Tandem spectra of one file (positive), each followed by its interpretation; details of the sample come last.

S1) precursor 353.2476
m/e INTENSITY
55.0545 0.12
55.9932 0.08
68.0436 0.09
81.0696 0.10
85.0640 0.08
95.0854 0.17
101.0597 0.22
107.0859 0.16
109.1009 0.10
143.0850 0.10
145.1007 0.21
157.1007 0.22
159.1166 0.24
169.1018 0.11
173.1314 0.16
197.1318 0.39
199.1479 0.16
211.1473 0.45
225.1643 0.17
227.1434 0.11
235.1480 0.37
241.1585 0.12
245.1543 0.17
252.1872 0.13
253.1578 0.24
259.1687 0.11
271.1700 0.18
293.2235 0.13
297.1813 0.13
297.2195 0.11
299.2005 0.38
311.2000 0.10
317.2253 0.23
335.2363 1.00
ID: No confident match or formula. Observed at 4.2 min.

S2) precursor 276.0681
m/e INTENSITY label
60.9236 0.06
65.9662 0.04
67.0544 0.09 C5H7+
70.0651 0.07 C4H8N+
81.0700 0.20 C6H9+
91.0542 0.06 C7H7+
93.0267 0.05
93.0698 0.13 C7H9+
95.0857 0.05
105.0696 0.12 C8H9+
107.0856 0.07 C8H11+
121.1011 0.09
133.1008 0.22
135.1171 0.07
145.1017 0.06 C11H13+
147.1168 0.22
159.1168 0.10
184.0524 0.05
200.0286 0.66 C12H8OS+•
201.0380 0.07
202.0086 0.12 C11H6O2S+•
202.0321 0.50 C11H8NOS+ (loss of C3H6O2)
208.2626 0.05
216.0242 0.24 C12H8O2S+•
216.0474 0.26 C12H10NOS+ (loss of C2H4O2)
217.0315 1.00 C12H9O2S+ (loss of C2H5NO)
218.0382 0.07
231.0469 0.78 C13H11O2S+ (loss of CH3NO)
239.1806 0.07
244.0410 0.68
245.0506 0.05
259.0417 0.30 C14H11O3S+ (loss of NH3)
276.0680 0.51 C14H14NO3S+ precursor
ID: Composition C14H14NO3S+; not identified further. Observed at 4.2 min.

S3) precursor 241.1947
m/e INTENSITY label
81.9636 0.02
93.0701 0.03 C7H9+
104.0701 0.03
105.0693 0.04 C8H9+
121.1003 0.04 C9H13+
131.0848 0.04 C10H11+
133.1010 0.03 C10H13+
145.1008 0.12 C11H13+ (loss of C7H12)
147.1166 0.06 C11H15+ (loss of C7H10)
157.1010 0.04 C12H13+ (loss of C6H12)
173.1567 0.03
185.1324 0.11 C14H17+ (loss of C4H8)
199.1475 0.04 C15H19+ (loss of C3H6)
241.1949 1.00 C18H25+ precursor
ID: Composition C18H25+; not identified further. Observed at 4.3 min.
Structure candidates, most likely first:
- 37% 19 norandrosterone, CC12CCC3C4CCC(O)CC4CCC3C1CCC2=O as [M+H-2H2O]+
- 3% CC1=C2CCC3C4=C(CCC3C2CC1)CC(O)CC4 as [M+H-H2O]+
- 60% not listed

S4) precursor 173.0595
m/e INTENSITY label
67.0546 0.02
103.0542 0.16 C8H7+ (loss of C3H2O2)
107.0494 0.02 C7H7O+ (loss of C4H2O)
109.1007 0.03
113.0453 0.02
115.0540 0.08 C9H7+ (loss of C2H2O2)
117.0697 0.39 C9H9+ (loss of C2O2)
122.0187 0.08
130.9659 0.03
131.0490 0.18 C9H7O+ (loss of C2H2O)
131.0854 0.08
131.1729 0.02
145.0645 0.36 C10H9O+ (loss of CO)
145.0999 0.02
148.9766 0.11
149.9407 0.07
150.0137 0.09
155.0601 0.09
173.0594 1.00 C11H9O2+ precursor
ID: Composition C11H9O2+; not identified further. Observed at 4.1 min.

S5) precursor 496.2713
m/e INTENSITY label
75.9725 0.03
86.0962 0.07 C5H12N+
104.1068 0.27 C5H14NO+
126.0218 0.57 C2H8NO3S+
157.1015 0.06 C12H13+
173.1310 0.05
184.0730 1.00 C9H12O4+•
199.1469 0.09 C15H19+
227.1433 0.19 C16H19O+
235.1486 0.10 C18H19+
253.1582 0.07 C18H21O+
276.7768 0.04
279.1772 0.05 C17H27OS+
307.2415 0.08 C23H31+
317.2267 0.28 C24H29+
332.2716 0.05
335.2355 0.74 C24H31O+
353.2474 0.24 C24H33O2+
378.1726 0.08 C20H28NO4S+
460.2502 0.22 C26H38NO4S+ (loss of 2 H2O)
478.2630 0.27 C26H40NO5S+ (loss of H2O)
496.2764 0.20 C26H42NO6S+ precursor
ID: Formula only (level 4): ion C26H42NO6S+; adduct uncertain. Observed at 3.8 min.

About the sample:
Organism: Mus musculus
Mass spectrometer: Q Exactive
Sample metadata: extract: methanol-water (1:1); sleep: sleep deprivation; treatment: BBS (control); method: C18 reverse phase, positive mode, Q Exactive; material: stool; strain: C57BL/6N; latitude and longitude as deposited: 42.06 N, 87.67 W; time: necropsy
Dataset: ONR Primary - Stool
